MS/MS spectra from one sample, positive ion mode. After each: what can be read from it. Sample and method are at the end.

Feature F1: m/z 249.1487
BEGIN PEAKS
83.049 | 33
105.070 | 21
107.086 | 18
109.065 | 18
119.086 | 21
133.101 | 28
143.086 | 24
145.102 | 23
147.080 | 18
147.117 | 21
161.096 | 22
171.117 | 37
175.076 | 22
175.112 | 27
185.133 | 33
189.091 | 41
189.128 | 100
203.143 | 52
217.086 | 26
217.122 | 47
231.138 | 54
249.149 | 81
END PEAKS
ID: Composition C15H21O3+; not identified further. (p = 1.00). Retention time: 516 s.
Fragment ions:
- 249.149: precursor
- 231.138: C15H19O2+ (loss of H2O)
- 217.122: C14H17O2+ (loss of CH4O)
- 203.143: C14H19O+ (loss of CH2O2)
- 189.128: C13H17O+ (loss of C2H4O2)
- 189.091: C12H13O2+ (loss of C3H8O)
- 185.133: C14H17+ (loss of CH2O2 + H2O)
- 175.112: C12H15O+ (loss of C3H6O2)
- 175.076: C11H11O2+ (loss of C4H10O)
- 171.117: C13H15+ (loss of C2H6O3)
- 161.096: C11H13O+ (loss of C4H8O2)
- 147.117: C11H15+
- 147.080: C10H11O+
- 145.102: C11H13+
- 143.086: C11H11+
- 133.101: C10H13+
- 119.086: C9H11+
- 109.065: C7H9O+
- 107.086: C8H11+
- 105.070: C8H9+
- 83.049: C5H7O+

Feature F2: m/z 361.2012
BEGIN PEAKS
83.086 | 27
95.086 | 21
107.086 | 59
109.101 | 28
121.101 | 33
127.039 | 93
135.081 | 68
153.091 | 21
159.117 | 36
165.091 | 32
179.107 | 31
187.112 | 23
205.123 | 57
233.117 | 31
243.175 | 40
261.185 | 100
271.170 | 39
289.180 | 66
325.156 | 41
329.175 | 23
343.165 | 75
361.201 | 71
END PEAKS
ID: Composition C21H29O5+; not identified further. (p = 0.99). Retention time: 517 s.
Fragment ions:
- 361.201: precursor
- 329.175: C20H25O4+ (loss of CH4O)
- 289.180: C18H25O3+ (loss of C3H4O2)
- 271.170: C18H23O2+ (loss of C3H6O3)
- 261.185: C17H25O2+
- 243.175: C17H23O+
- 233.117: C14H17O3+
- 205.123: C13H17O2+
- 187.112: C13H15O+
- 179.107: C11H15O2+
- 165.091: C10H13O2+
- 159.117: C12H15+
- 153.091: C9H13O2+
- 135.081: C9H11O+
- 127.039: C6H7O3+
- 121.101: C9H13+
- 109.101: C8H13+
- 107.086: C8H11+
- 95.086: C7H11+
- 83.086: C6H11+

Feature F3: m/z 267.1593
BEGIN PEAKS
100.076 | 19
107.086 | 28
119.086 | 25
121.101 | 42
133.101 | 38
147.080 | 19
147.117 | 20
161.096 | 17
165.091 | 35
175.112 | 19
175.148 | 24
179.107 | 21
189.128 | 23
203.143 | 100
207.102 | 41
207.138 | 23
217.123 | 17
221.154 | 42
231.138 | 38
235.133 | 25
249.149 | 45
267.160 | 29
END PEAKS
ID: Composition C15H23O4+; not identified further. Class: Prenol lipids. (p = 1.00). Retention time: 520 s.
Fragment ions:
- 267.160: precursor
- 249.149: C15H21O3+ (loss of H2O)
- 235.133: C14H19O3+ (loss of CH4O)
- 231.138: C15H19O2+ (loss of 2 H2O)
- 221.154: C14H21O2+ (loss of CH2O2)
- 217.123: C14H17O2+ (loss of CH6O2)
- 207.138: C13H19O2+ (loss of C2H4O2)
- 207.102: C12H15O3+ (loss of C3H8O)
- 203.143: C14H19O+ (loss of CH2O2 + H2O)
- 189.128: C13H17O+ (loss of C2H6O3)
- 179.107: C11H15O2+ (loss of C4H8O2)
- 175.148: C13H19+ (loss of C2H4O4)
- 175.112: C12H15O+ (loss of C3H8O3)
- 165.091: C10H13O2+
- 161.096: C11H13O+
- 147.117: C11H15+
- 147.080: C10H11O+
- 133.101: C10H13+
- 121.101: C9H13+
- 119.086: C9H11+
- 107.086: C8H11+

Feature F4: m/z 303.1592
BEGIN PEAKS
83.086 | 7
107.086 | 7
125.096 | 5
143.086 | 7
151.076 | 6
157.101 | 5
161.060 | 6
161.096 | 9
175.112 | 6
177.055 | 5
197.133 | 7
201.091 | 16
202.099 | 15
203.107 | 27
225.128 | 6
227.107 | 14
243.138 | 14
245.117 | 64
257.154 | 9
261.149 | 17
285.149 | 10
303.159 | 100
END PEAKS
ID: Composition C18H23O4+; not identified further. (p = 1.00). Retention time: 520 s.
Fragment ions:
- 303.159: precursor
- 285.149: C18H21O3+ (loss of H2O)
- 261.149: C16H21O3+ (loss of C2H2O)
- 257.154: C17H21O2+ (loss of CH2O2)
- 245.117: C15H17O3+ (loss of C3H6O)
- 243.138: C16H19O2+ (loss of C2H4O2)
- 227.107: C15H15O2+ (loss of C3H8O2)
- 225.128: C16H17O+ (loss of C2H6O3)
- 203.107: C13H15O2+
- 202.099: C13H14O2+•
- 201.091: C13H13O2+
- 197.133: C15H17+
- 177.055: C10H9O3+
- 175.112: C12H15O+
- 161.096: C11H13O+
- 161.060: C10H9O2+
- 157.101: C12H13+
- 151.076: C9H11O2+
- 143.086: C11H11+
- 125.096: C8H13O+
- 107.086: C8H11+
- 83.086: C6H11+

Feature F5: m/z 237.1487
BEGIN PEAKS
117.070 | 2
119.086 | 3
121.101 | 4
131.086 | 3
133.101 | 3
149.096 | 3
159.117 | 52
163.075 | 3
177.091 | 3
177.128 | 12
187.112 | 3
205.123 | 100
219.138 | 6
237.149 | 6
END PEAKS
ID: C14H21O3+; most likely C14H20O3 as [M+H]+. No structure assigned. (p = 0.94). Retention time: 521 s.
Fragment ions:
- 237.149: precursor
- 219.138: C14H19O2+ (loss of H2O)
- 205.123: C13H17O2+ (loss of CH4O)
- 177.128: C12H17O+ (loss of C2H4O2)
- 159.117: C12H15+ (loss of C2H6O3)
- 121.101: C9H13+

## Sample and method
Source given for the study: Ocean Environmental Samples
Instrument: Q Exactive
Run details: method: Q Exactive
Dataset: 220420 CCEP2107Colimitation EnvMetabOrbi
Repository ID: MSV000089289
